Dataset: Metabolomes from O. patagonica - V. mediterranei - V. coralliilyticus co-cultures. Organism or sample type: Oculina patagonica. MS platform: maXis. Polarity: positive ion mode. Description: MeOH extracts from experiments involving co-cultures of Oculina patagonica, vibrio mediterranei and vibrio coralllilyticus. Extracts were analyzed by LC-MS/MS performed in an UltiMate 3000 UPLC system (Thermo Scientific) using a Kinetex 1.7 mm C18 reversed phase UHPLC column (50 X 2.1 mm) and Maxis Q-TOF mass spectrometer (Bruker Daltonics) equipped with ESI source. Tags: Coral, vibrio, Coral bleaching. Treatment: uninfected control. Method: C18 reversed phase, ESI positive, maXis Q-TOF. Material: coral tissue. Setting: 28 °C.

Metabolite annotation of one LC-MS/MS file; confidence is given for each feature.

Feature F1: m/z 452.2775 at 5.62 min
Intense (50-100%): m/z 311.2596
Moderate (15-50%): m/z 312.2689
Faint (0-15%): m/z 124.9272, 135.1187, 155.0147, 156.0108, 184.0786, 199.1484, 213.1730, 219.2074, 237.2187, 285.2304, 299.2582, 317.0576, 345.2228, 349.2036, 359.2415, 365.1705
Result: The ion is C21H43NO7P+. Class: Glycerophospholipids. (p = 0.95).
Annotated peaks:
- 199.1484 C15H19+
- 299.2582 C18H35O3+
- 311.2596 C19H35O3+
- 365.1705 C16H30O7P+

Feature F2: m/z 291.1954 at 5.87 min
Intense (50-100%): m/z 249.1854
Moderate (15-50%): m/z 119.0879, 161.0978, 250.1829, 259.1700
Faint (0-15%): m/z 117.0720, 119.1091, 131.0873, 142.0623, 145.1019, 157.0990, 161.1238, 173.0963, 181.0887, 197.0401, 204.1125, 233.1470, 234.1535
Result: The ion is C18H27O3+. (p = 0.99).
Annotated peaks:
- 145.1019 C11H13+
- 173.0963 C12H13O+
- 249.1854 C16H25O2+
- 259.1700 C17H23O2+

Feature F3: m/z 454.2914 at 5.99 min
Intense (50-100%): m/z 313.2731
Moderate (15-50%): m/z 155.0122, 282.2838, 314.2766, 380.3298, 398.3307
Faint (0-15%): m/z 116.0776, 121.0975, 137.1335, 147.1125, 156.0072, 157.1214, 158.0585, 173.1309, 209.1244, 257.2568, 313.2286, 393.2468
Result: Level 3: LPE 16:0 | C21H44NO7P | [M+H]+.
Annotated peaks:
- 137.1335 C10H17+
- 157.1214 C9H17O2+
- 158.0585 C3H13NO4P+
- 313.2731 C19H37O3+

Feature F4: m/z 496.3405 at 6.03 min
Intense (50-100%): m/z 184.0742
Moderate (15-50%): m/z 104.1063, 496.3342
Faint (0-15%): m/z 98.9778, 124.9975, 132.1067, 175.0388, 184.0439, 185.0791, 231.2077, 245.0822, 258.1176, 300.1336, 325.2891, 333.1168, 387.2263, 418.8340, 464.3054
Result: Lipid: LPC 16:0 (C24H50NO7P, [M+H]+). Branching and the place of the chain on the backbone are not determined.
Annotated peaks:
- 104.1063 C5H14NO+
- 175.0388 C10H7O3+
- 184.0742 C5H15NO4P+

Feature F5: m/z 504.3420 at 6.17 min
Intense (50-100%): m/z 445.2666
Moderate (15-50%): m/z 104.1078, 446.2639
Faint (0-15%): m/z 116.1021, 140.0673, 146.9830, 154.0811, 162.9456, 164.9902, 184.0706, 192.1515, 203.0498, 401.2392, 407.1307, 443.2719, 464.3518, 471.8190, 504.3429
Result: Ion C24H52NNaO6P+, likely [M+Na]+ of C24H52NO6P; structure open. Class: Glycerophospholipids. (p = 0.96).
Annotated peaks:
- 104.1078 C5H14NO+
- 140.0673 C5H11NNaO2+
- 445.2666 C21H43NaO6P+
- 446.2639 C20H42NNaO6P+
- 464.3518 C24H51NO5P+
- 504.3429 C24H52NNaO6P+ precursor

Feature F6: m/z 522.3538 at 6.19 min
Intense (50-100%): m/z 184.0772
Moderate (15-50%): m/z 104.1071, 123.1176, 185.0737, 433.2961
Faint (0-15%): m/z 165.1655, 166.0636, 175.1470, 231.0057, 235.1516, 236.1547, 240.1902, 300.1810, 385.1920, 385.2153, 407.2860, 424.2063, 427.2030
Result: The ion is C26H53NO7P+. Class: Glycerophospholipids. (p = 0.98).
Annotated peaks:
- 104.1071 C5H14NO+
- 123.1176 C9H15+
- 166.0636 C5H13NO3P+
- 175.1470 C13H19+
- 184.0772 C12H10NO+

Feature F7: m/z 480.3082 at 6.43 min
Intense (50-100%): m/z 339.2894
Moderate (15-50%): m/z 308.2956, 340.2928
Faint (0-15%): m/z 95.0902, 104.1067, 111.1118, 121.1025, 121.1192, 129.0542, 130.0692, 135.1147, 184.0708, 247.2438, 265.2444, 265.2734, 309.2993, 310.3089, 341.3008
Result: Lipid: LPE 18:1 (C23H46NO7P, [M+H]+).
Annotated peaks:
- 129.0542 C6H9O3+
- 308.2956 C20H38NO+
- 339.2894 C21H39O3+

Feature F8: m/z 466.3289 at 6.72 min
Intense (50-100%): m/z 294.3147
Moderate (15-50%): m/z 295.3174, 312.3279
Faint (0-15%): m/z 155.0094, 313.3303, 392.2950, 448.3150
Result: The ion is C23H49NO6P+. Class: Glycerophospholipids. (p = 1.00).
Annotated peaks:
- 294.3147 C20H40N+
- 312.3279 C20H42NO+
- 392.2950 C20H43NO4P+

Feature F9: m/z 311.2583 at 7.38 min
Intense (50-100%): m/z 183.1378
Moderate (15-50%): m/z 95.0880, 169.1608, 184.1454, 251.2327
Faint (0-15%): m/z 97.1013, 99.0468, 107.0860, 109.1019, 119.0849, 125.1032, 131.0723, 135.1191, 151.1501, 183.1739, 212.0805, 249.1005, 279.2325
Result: The ion is C19H35O3+. (p = 0.91).
Annotated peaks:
- 97.1013 C7H13+
- 107.0860 C8H11+
- 109.1019 C8H13+
- 119.0849 C9H11+
- 183.1378 C11H19O2+
- 183.1739 C12H23O+
- 279.2325 C18H31O2+

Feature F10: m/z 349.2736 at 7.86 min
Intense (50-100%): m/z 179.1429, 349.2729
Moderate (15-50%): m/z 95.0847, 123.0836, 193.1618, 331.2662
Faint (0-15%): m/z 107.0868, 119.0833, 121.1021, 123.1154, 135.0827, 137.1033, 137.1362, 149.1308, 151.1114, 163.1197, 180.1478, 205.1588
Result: The ion is C22H37O3+. (p = 0.98).
Annotated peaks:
- 95.0847 C7H11+
- 107.0868 C8H11+
- 121.1021 C9H13+
- 151.1114 C10H15O+
- 179.1429 C12H19O+
- 205.1588 C14H21O+
- 331.2662 C22H35O2+
- 349.2729 C22H37O3+ precursor
Structure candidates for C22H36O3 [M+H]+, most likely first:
- 12,15-Epoxy-13,14-dimethyleicosa-10,12,14-trienoic acid, CCCCCc1oc(C=CCCCCCCCCC(=O)O)c(C)c1C, p=6%
- CCCC=Cc1oc(CCCCCCCCCCC(=O)O)c(C)c1C, p=4%
- 13-(5-pentylfuran-2-yl)tridec-8-enoic acid, CCCCCc1ccc(CCCCC=CCCCCCCC(=O)O)o1, p=3%
- something else, p=87%

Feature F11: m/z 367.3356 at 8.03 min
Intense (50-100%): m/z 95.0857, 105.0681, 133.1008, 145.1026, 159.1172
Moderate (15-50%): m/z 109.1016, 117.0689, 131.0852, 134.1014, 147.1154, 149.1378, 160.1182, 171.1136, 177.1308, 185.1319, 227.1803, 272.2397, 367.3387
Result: The ion is C27H43+. Class: Steroids and steroid derivatives. (p = 0.99).
Annotated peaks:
- 95.0857 C7H11+
- 109.1016 C8H13+
- 117.0689 C9H9+
- 131.0852 C10H11+
- 133.1008 C10H13+
- 145.1026 C11H13+
- 159.1172 C12H15+
- 185.1319 C14H17+
- 227.1803 C17H23+
- 367.3387 C27H43+ precursor

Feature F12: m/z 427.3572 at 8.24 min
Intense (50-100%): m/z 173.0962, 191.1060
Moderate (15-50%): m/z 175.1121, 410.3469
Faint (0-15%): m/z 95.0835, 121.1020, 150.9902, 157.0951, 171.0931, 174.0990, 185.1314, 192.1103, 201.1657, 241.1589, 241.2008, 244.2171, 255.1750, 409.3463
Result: The ion is C29H47O2+. Class: Steroids and steroid derivatives. (p = 0.99).
Annotated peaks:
- 121.1020 C9H13+
- 173.0962 C12H13O+
- 175.1121 C12H15O+
- 185.1314 C14H17+
- 191.1060 C12H15O2+
- 201.1657 C15H21+
- 241.1589 C17H21O+
- 255.1750 C18H23O+
- 409.3463 C29H45O+

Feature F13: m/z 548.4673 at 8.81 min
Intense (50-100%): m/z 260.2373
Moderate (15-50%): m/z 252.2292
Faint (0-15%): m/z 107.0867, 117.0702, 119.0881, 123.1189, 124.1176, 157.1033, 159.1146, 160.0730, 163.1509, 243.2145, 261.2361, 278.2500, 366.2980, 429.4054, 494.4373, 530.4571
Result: The ion is C34H62NO4+. (p = 0.92).
Annotated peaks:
- 107.0867 C8H11+
- 117.0702 C9H9+
- 260.2373 C18H30N+
- 278.2500 C18H32NO+
- 366.2980 C22H40NO3+
- 494.4373 C34H56NO+
- 530.4571 C34H60NO3+

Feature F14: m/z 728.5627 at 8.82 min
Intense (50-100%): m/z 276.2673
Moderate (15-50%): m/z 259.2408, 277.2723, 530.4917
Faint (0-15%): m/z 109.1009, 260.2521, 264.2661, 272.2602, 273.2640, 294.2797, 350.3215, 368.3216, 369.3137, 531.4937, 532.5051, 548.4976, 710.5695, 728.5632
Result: Lipid HexCer 35:2;O3 (C41H77NO9, [M+H]+); chains and positions are not fixed. (p = 0.91).
Annotated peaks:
- 109.1009 C8H13+
- 259.2408 C19H31+
- 272.2602 C16H34NO2+
- 276.2673 C19H34N+
- 294.2797 C19H36NO+
- 369.3137 C26H41O+
- 530.4917 C35H64NO2+
- 532.5051 C35H66NO2+
- 728.5632 C41H78NO9+ precursor

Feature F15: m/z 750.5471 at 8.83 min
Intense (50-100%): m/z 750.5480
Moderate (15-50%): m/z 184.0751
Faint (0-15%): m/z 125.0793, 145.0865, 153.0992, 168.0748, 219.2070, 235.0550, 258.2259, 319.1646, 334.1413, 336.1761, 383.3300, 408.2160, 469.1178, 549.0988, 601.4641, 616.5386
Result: Precursor ion composition C43H77NO7P+; no structure assigned.
Annotated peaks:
- 145.0865 C7H13O3+
- 184.0751 C12H10NO+
- 319.1646 C15H28O5P+
- 336.1761 C25H22N+
- 383.3300 C27H43O+
- 750.5480 C43H77NO7P+ precursor

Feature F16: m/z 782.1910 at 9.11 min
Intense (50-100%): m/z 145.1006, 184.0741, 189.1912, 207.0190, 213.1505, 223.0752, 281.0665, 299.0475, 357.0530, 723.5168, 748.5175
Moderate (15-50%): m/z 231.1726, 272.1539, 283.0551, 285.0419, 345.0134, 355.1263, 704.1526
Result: Not annotated.

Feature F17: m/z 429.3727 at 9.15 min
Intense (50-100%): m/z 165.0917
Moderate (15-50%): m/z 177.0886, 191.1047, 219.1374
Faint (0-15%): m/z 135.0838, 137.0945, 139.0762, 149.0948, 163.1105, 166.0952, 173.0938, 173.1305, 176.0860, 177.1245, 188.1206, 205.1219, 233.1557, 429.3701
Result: The ion is C29H49O2+. (p = 0.99).
Annotated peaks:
- 139.0762 C8H11O2+
- 163.1105 C11H15O+
- 165.0917 C10H13O2+
- 205.1219 C13H17O2+
- 219.1374 C14H19O2+
- 233.1557 C15H21O2+
- 429.3701 C29H49O2+ precursor

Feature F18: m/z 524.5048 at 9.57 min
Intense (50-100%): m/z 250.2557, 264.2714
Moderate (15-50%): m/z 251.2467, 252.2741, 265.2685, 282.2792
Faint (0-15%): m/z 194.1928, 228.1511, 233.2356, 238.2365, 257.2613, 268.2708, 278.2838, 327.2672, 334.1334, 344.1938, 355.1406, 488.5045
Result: Cer 33:1;O2, C33H65NO3, [M+H]+; ceramide by its class-specific fragments.
Annotated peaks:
- 278.2838 C19H36N+
- 282.2792 C18H36NO+

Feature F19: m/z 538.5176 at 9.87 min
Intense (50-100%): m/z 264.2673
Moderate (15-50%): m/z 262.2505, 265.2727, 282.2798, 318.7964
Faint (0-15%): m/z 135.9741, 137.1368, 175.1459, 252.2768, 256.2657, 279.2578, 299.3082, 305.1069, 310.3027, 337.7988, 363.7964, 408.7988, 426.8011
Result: Fragments are those of a ceramide. Mass fits Cer 18:1;O2/16:0, C34H67NO3, as [M+H]+.
Annotated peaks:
- 256.2657 C16H34NO+
- 264.2673 C18H34N+
- 282.2798 C18H36NO+
